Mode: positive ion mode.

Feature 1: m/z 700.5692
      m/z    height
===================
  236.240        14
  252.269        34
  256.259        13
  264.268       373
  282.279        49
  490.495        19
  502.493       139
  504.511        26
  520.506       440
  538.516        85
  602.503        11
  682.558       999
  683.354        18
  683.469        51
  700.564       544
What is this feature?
Fragments are those of a hexosylceramide. Mass fits HexCer 18:1;O2/16:0, C40H77NO8, as [M+H]+. tR 6.2 min.
Annotated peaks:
- m/z 700.564 C40H78NO8+ (precursor)
- m/z 682.558 C40H76NO7+
- m/z 538.516 C34H68NO3+
- m/z 520.506 C34H66NO2+
- m/z 282.279 C18H36NO+
- m/z 264.268 C18H34N+

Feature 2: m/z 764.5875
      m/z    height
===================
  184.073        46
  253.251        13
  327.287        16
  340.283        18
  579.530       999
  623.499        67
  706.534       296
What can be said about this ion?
No confident match or formula. tR 6.2 min.

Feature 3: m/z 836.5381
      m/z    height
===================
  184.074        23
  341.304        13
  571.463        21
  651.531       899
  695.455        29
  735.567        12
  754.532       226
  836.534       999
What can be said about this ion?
Fragments are those of a phosphatidylserine. Mass fits PS 40:6, C46H78NO10P, as [M+H]+. Only the total of carbons and double bonds is known. tR 6.2 min.

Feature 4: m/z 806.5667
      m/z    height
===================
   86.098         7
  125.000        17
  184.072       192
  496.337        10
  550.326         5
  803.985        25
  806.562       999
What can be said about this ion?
Lipid: PC 38:6 (C46H80NO8P, [M+H]+). tR 6.3 min.
Annotated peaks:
- m/z 806.562 C46H81NO8P+ (precursor)
- m/z 496.337 C24H51NO7P+
- m/z 184.072 C5H15NO4P+
- m/z 125.000 C2H6O4P+

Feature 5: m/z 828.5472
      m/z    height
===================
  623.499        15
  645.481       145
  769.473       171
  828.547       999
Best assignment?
Likely formula C46H80NO8P ([M+Na]+, ion C46H80NNaO8P+). Likely class: Glycerophospholipids. (p = 0.92). tR 6.3 min.
Annotated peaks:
- m/z 828.547 C46H80NNaO8P+ (precursor)
- m/z 769.473 C43H71NaO8P+

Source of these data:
Organism: Homo sapiens
Sample: material: postmortem serum; method: positive mode; clinical group: control (non-SIDS death)
Title: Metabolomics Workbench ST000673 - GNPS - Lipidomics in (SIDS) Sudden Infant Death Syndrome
